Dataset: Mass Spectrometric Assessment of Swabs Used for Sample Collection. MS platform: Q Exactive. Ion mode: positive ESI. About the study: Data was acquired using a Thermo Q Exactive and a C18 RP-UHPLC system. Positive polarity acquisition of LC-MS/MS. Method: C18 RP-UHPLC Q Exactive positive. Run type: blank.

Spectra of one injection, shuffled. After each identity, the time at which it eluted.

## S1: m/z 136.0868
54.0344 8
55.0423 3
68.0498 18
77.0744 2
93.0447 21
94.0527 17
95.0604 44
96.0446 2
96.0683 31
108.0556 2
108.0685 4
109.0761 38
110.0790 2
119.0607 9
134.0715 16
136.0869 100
The ion is C7H10N3+. Estimated probability 1.00. RT 4.1 min.
Peaks: 54.0344 = C3H4N+ loss of C4H6N2; 68.0498 = C4H6N+ loss of C3H4N2; 93.0447 = C5H5N2+ loss of C2H5N; 94.0527 = C5H6N2+•; 95.0604 = C5H7N2+ loss of C2H3N; 108.0556 = C5H6N3+ loss of C2H4; 109.0761 = C6H9N2+ loss of HCN; 119.0607 = C7H7N2+ loss of NH3; 136.0869 = C7H10N3+ precursor

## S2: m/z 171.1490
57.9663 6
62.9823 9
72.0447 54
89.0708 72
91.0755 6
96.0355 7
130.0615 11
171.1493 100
Ion C9H19N2O+, likely [M+H]+ of C9H18N2O; structure open. Estimated probability 0.92. RT 3.6 min.
Peaks: 72.0447 = C3H6NO+ loss of C6H13N; 89.0708 = C3H9N2O+ loss of C6H10; 171.1493 = C9H19N2O+ precursor
Structure candidates for C9H18N2O [M+H]+, most likely first: 3-Cyclohexyl-1,1-dimethylurea, CN(C)C(=O)NC1CCCCC1 (31%); none of these (69%)

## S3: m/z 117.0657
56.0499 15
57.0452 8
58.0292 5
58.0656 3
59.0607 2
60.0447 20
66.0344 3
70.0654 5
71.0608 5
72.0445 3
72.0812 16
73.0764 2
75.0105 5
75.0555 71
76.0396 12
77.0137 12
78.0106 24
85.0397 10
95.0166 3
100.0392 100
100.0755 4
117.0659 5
Ion C4H9N2O2+, likely [M+H]+ of C4H8N2O2; structure open. Estimated probability 0.86. RT 2.8 min.
Peaks: 56.0499 = C3H6N+ loss of CH3NO2; 57.0452 = C2H5N2+ loss of C2H4O2; 58.0292 = C2H4NO+ loss of C2H5NO; 60.0447 = C2H6NO+ loss of C2H3NO; 71.0608 = C3H7N2+ loss of CH2O2; 75.0555 = C2H7N2O+ loss of C2H2O; 76.0396 = C2H6NO2+ loss of C2H3N; 85.0397 = C3H5N2O+ loss of CH4O; 100.0392 = C4H6NO2+ loss of NH3; 117.0659 = C4H9N2O2+ precursor
Structure candidates for C4H8N2O2 [M+H]+, most likely first: N-acetyl-2-aminoacetamide, CC(=O)NC(=O)CN (13%); none of these (87%)

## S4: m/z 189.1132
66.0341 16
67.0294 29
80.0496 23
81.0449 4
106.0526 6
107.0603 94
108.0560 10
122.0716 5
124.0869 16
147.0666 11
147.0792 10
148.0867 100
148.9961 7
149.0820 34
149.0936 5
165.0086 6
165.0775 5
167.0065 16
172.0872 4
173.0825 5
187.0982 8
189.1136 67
The ion is C10H13N4+. Estimated probability 0.97. RT 2.9 min.
Peaks: 66.0341 = C4H4N+; 67.0294 = C3H3N2+; 80.0496 = C5H6N+; 81.0449 = C4H5N2+; 107.0603 = C6H7N2+ loss of C4H6N2; 108.0560 = C5H6N3+ loss of C5H7N; 122.0716 = C6H8N3+ loss of C4H5N; 124.0869 = C6H10N3+ loss of C4H3N; 147.0666 = C7H7N4+ loss of C3H6; 147.0792 = C8H9N3+•; 148.0867 = C8H10N3+ loss of C2H3N; 149.0820 = C7H9N4+ loss of C3H4; 172.0872 = C10H10N3+ loss of NH3; 173.0825 = C9H9N4+ loss of CH4; 189.1136 = C10H13N4+ precursor

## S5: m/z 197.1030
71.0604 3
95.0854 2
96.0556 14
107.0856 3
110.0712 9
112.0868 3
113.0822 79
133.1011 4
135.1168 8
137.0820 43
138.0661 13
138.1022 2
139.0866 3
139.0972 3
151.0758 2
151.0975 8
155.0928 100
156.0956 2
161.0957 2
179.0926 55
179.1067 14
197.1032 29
Ion C8H13N4O2+, likely [M+H]+ of C8H12N4O2; structure open. Estimated probability 0.97. RT 2.8 min.
Peaks: 96.0556 = C4H6N3+; 110.0712 = C5H8N3+ loss of C3H5NO2; 113.0822 = C4H9N4+ loss of C4H4O2; 137.0820 = C6H9N4+ loss of C2H4O2; 138.0661 = C6H8N3O+ loss of C2H5NO; 151.0975 = C7H11N4+ loss of CH2O2; 155.0928 = C6H11N4O+ loss of C2H2O; 179.0926 = C8H11N4O+ loss of H2O; 197.1032 = C8H13N4O2+ precursor

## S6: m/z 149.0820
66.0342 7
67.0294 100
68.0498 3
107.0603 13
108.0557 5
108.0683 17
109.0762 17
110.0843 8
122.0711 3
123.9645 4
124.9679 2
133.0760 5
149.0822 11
The ion is C7H9N4+. Estimated probability 1.00. RT 3.2 min.
Peaks: 66.0342 = C4H4N+ loss of C3H5N3; 67.0294 = C3H3N2+ loss of C4H6N2; 107.0603 = C6H7N2+ loss of CH2N2; 108.0557 = C5H6N3+ loss of C2H3N; 108.0683 = C6H8N2+•; 109.0762 = C6H9N2+ loss of CN2; 149.0822 = C7H9N4+ precursor
Structure candidates for C7H8N4 [M+H]+, most likely first: (2,6-dimethylpyrimidin-4-yl)cyanamide, Cc1cc(NC#N)nc(C)n1 (26%); (4,6-Dimethylpyrimidin-2-yl)cyanamide, Cc1cc(C)nc(NC#N)n1 (12%); 5,7-dimethyl-[1,2,4]triazolo[1,5-a]pyrimidine, Cc1cc(C)n2ncnc2n1 (9%); none of these (53%)

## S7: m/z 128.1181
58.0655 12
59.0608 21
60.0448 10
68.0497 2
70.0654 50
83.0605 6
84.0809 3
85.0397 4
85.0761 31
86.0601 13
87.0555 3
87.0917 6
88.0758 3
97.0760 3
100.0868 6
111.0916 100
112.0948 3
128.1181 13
The ion is C6H14N3+. Estimated probability 1.00. RT 2.7 min.
Peaks: 58.0655 = C3H8N+ loss of C3H6N2; 59.0608 = C2H7N2+ loss of C4H7N; 70.0654 = C4H8N+ loss of C2H6N2; 83.0605 = C4H7N2+ loss of C2H7N; 85.0761 = C4H9N2+ loss of C2H5N; 87.0917 = C4H11N2+ loss of C2H3N; 100.0868 = C4H10N3+ loss of C2H4; 111.0916 = C6H11N2+ loss of NH3; 128.1181 = C6H14N3+ precursor

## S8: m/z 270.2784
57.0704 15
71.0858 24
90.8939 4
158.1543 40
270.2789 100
Ion C17H36NO+, likely [M+H]+ of C17H35NO; structure open. Estimated probability 0.97. RT 2.8 min.
Peaks: 57.0704 = C4H9+; 71.0858 = C5H11+; 158.1543 = C9H20NO+; 270.2789 = C17H36NO+ precursor
Structure candidates for C17H35NO [M+H]+, most likely first: N,N-bis(2-ethylhexyl)formamide, CCCCC(CC)CN(C=O)CC(CC)CCCC (28%); N,N-dioctylformamide, CCCCCCCCN(C=O)CCCCCCCC (6%); N-octylnonanamide, CCCCCCCCNC(=O)CCCCCCCC (4%); none of these (62%)

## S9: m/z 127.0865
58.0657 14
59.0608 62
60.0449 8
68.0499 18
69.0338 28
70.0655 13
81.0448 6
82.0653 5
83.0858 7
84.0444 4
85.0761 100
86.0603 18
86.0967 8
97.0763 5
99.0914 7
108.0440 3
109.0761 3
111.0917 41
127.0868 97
The ion is C6H11N2O+. Estimated probability 1.00. RT 5.0 min.
Peaks: 58.0657 = C3H8N+ loss of C3H3NO; 59.0608 = C2H7N2+ loss of C4H4O; 60.0449 = C2H6NO+ loss of C4H5N; 68.0499 = C4H6N+ loss of C2H5NO; 69.0338 = C4H5O+ loss of C2H6N2; 70.0655 = C4H8N+ loss of C2H3NO; 81.0448 = C4H5N2+ loss of C2H6O; 82.0653 = C5H8N+ loss of CH3NO; 84.0444 = C4H6NO+ loss of C2H5N; 85.0761 = C4H9N2+ loss of C2H2O; 86.0603 = C4H8NO+ loss of C2H3N; 97.0763 = C5H9N2+ loss of CH2O; 99.0914 = C5H11N2+ loss of CO; 127.0868 = C6H11N2O+ precursor

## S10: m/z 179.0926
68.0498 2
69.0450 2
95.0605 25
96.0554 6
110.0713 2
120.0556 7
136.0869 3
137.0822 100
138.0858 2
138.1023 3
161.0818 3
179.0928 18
The ion is C8H11N4O+. Estimated probability 1.00. RT 3.7 min.
Peaks: 95.0605 = C5H7N2+ loss of C3H4N2O; 96.0554 = C4H6N3+ loss of C4H5NO; 120.0556 = C6H6N3+ loss of C2H5NO; 137.0822 = C6H9N4+ loss of C2H2O; 179.0928 = C8H11N4O+ precursor

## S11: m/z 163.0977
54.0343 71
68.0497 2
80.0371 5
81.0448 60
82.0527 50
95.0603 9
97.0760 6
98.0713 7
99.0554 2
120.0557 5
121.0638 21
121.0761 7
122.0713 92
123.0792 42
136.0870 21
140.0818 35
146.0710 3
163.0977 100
The ion is C8H11N4+. Estimated probability 1.00. RT 2.7 min.
Peaks: 54.0343 = C3H4N+; 81.0448 = C4H5N2+ loss of C4H6N2; 95.0603 = C5H7N2+ loss of C3H4N2; 97.0760 = C5H9N2+ loss of C3H2N2; 98.0713 = C4H8N3+ loss of C4H3N; 120.0557 = C6H6N3+ loss of C2H5N; 121.0638 = C6H7N3+•; 121.0761 = C7H9N2+ loss of CH2N2; 122.0713 = C6H8N3+ loss of C2H3N; 123.0792 = C6H9N3+•; 136.0870 = C7H10N3+ loss of HCN; 163.0977 = C8H11N4+ precursor

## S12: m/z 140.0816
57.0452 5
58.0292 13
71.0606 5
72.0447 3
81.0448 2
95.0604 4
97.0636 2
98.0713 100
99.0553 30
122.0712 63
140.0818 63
The ion is C6H10N3O+. Likely class: Organonitrogen compounds. Estimated probability 1.00. RT 2.9 min.
Peaks: 57.0452 = C2H5N2+ loss of C4H5NO; 58.0292 = C2H4NO+ loss of C4H6N2; 71.0606 = C3H7N2+ loss of C3H3NO; 95.0604 = C5H7N2+ loss of CH3NO; 98.0713 = C4H8N3+ loss of C2H2O; 99.0553 = C4H7N2O+ loss of C2H3N; 122.0712 = C6H8N3+ loss of H2O; 140.0818 = C6H10N3O+ precursor

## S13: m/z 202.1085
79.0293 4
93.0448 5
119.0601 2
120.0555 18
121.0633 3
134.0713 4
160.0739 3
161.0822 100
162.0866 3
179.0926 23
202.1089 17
The ion is C10H12N5+. Estimated probability 1.00. RT 2.7 min.
Peaks: 93.0448 = C5H5N2+; 120.0555 = C6H6N3+ loss of C4H6N2; 134.0713 = C7H8N3+ loss of C3H4N2; 161.0822 = C8H9N4+ loss of C2H3N; 202.1089 = C10H12N5+ precursor

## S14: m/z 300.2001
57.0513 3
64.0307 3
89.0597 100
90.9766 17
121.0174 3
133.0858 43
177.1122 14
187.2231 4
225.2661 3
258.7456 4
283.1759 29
[M+NH4]+ of C12H26O7: Hexaethylene glycol, OCCOCCOCCOCCOCCOCCO. Estimated probability 0.92. RT 5.7 min.
Peaks: 89.0597 = C4H9O2+ from *CCOCCO; 133.0858 = C6H13O3+ from *CCOCCOCCO; 283.1759 = C12H27O7+ loss of NH3
Structure candidates for C12H26O7 [M+NH4]+, most likely first: Hexaethylene glycol, OCCOCCOCCOCCOCCOCCO (92%); none of these (8%)

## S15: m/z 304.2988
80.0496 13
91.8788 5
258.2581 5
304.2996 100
The ion is C21H38N+. Estimated probability 0.95. RT 4.0 min.
Peaks: 80.0496 = C5H6N+; 304.2996 = C21H38N+ precursor

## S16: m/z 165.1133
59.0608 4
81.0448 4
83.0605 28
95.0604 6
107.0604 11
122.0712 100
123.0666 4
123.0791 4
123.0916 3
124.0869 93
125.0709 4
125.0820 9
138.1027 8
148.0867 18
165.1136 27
The ion is C8H13N4+. Estimated probability 1.00. RT 3.0 min.
Peaks: 81.0448 = C4H5N2+ loss of C4H8N2; 83.0605 = C4H7N2+ loss of C4H6N2; 95.0604 = C5H7N2+ loss of C3H6N2; 107.0604 = C6H7N2+ loss of C2H6N2; 122.0712 = C6H8N3+ loss of C2H5N; 123.0666 = C5H7N4+ loss of C3H6; 124.0869 = C6H10N3+ loss of C2H3N; 125.0820 = C5H9N4+ loss of C3H4; 138.1027 = C7H12N3+ loss of HCN; 148.0867 = C8H10N3+ loss of NH3; 165.1136 = C8H13N4+ precursor

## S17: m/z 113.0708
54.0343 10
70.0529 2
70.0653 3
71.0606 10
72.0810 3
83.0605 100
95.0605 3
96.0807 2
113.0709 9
The ion is C5H9N2O+. Estimated probability 1.00. RT 3.5 min.
Peaks: 54.0343 = C3H4N+ loss of C2H5NO; 71.0606 = C3H7N2+ loss of C2H2O; 83.0605 = C4H7N2+ loss of CH2O; 113.0709 = C5H9N2O+ precursor
Structure candidates for C5H8N2O [M+H]+, most likely first: 2H-pyrimidin-1-ylmethanol, OCN1C=CC=NC1 (12%); N#CCCN1COC1 (in silico) (3%); none of these (85%)
